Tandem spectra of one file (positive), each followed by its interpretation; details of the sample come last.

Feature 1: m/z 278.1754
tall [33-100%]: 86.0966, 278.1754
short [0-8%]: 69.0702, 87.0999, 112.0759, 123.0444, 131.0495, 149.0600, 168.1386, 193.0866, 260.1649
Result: Composition C16H24NO3+; not identified further. Class: Piperidines. Retention 218 s.
Annotated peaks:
278.1754 C16H24NO3+ (precursor)
168.1386 C10H18NO+ (loss of C6H6O2)
149.0600 C9H9O2+ (loss of C7H15NO)
112.0759 C6H10NO+ (loss of C10H14O2)
86.0966 C5H12N+ (loss of C11H12O3)

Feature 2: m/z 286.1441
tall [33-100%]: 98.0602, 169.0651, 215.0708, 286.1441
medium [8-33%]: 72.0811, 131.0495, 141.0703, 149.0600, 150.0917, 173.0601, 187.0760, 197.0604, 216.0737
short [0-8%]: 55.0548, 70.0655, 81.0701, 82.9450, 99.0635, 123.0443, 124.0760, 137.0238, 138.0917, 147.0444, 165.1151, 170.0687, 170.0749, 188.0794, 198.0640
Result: Ion C17H20NO3+, likely [M+H]+ of C17H19NO3; structure open. Retention 220 s.
Annotated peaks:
286.1441 C17H20NO3+ (precursor)
215.0708 C13H11O3+ (loss of C4H9N)
197.0604 C13H9O2+ (loss of C4H11NO)
187.0760 C12H11O2+ (loss of C5H9NO)
173.0601 C11H9O2+ (loss of C6H11NO)
169.0651 C12H9O+ (loss of C5H11NO2)
150.0917 C9H12NO+ (loss of C8H8O2)
149.0600 C9H9O2+ (loss of C8H11NO)
141.0703 C11H9+ (loss of C6H11NO3)
131.0495 C9H7O+ (loss of C8H13NO2)
98.0602 C5H8NO+ (loss of C12H12O2)
72.0811 C4H10N+
70.0655 C4H8N+
55.0548 C4H7+
Possible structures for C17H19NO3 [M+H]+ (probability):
O=C(C=CC=CC=Cc1ccc(O)c(O)c1)N1CCCC1 (in silico) (0.17)
not listed (0.83)

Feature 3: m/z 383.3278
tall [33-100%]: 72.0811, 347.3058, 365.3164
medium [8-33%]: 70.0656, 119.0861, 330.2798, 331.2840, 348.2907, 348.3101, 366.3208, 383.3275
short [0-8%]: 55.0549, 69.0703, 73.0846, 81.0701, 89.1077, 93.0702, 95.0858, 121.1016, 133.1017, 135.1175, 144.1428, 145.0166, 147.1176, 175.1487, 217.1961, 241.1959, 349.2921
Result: Ion C22H43N2O3+, likely [M+H]+ of C22H42N2O3; structure open. Retention 220 s.
Annotated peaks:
383.3275 C22H43N2O3+ (precursor)
365.3164 C22H41N2O2+ (loss of H2O)
348.2907 C22H38NO2+ (loss of H2O + NH3)
347.3058 C22H39N2O+ (loss of 2 H2O)
330.2798 C22H36NO+ (loss of 2 H2O + NH3)
175.1487 C13H19+
147.1176 C11H15+
135.1175 C10H15+
133.1017 C10H13+
121.1016 C9H13+
119.0861 C9H11+
95.0858 C7H11+
93.0702 C7H9+
89.1077 C4H13N2+
81.0701 C6H9+
72.0811 C4H10N+
70.0656 C4H8N+
69.0703 C5H9+
55.0549 C4H7+

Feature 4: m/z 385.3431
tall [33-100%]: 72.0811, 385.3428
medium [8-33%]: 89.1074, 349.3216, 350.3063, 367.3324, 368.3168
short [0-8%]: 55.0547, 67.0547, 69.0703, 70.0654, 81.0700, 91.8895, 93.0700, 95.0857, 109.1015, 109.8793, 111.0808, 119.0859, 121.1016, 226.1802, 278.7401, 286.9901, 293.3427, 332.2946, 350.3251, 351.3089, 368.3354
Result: Ion C22H45N2O3+, likely [M+H]+ of C22H44N2O3; structure open. Retention 228 s.
Annotated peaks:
385.3428 C22H45N2O3+ (precursor)
368.3168 C22H42NO3+ (loss of NH3)
367.3324 C22H43N2O2+ (loss of H2O)
350.3063 C22H40NO2+ (loss of H2O + NH3)
349.3216 C22H41N2O+ (loss of 2 H2O)
332.2946 C22H38NO+ (loss of 2 H2O + NH3)
226.1802 C13H24NO2+ (loss of C9H21NO)
121.1016 C9H13+
119.0859 C9H11+
95.0857 C7H11+
93.0700 C7H9+
89.1074 C4H13N2+
81.0700 C6H9+
72.0811 C4H10N+
70.0654 C4H8N+
69.0703 C5H9+
67.0547 C5H7+
55.0547 C4H7+

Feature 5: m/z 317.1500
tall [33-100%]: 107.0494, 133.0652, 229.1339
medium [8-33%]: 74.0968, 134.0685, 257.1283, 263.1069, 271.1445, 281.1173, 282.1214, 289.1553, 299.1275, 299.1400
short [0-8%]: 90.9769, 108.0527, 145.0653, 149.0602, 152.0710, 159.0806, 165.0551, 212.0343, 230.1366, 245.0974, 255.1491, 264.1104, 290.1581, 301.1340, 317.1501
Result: Composition C17H21N2O4+; not identified further. Retention 228 s.
Annotated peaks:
317.1501 C17H21N2O4+ (precursor)
299.1400 C17H19N2O3+ (loss of H2O)
289.1553 C16H21N2O3+ (loss of CO)
271.1445 C16H19N2O2+ (loss of CH2O2)
257.1283 C15H17N2O2+ (loss of C2H4O2)
255.1491 C16H19N2O+ (loss of CH2O3)
229.1339 C14H17N2O+ (loss of C3H4O3)
165.0551 C9H9O3+ (loss of C8H12N2O)
159.0806 C11H11O+ (loss of C6H10N2O3)
152.0710 C8H10NO2+ (loss of C9H11NO2)
149.0602 C9H9O2+ (loss of C8H12N2O2)
145.0653 C10H9O+ (loss of C7H12N2O3)
133.0652 C9H9O+ (loss of C8H12N2O3)
107.0494 C7H7O+
74.0968 C4H12N+

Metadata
Sample origin: Homo sapiens
Instrument: Q Exactive
Preparation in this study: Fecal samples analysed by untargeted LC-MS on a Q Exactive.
Material: feces
Clinical group: inflammatory bowel disease
Data set: IBD Stool Samples Metabolomics
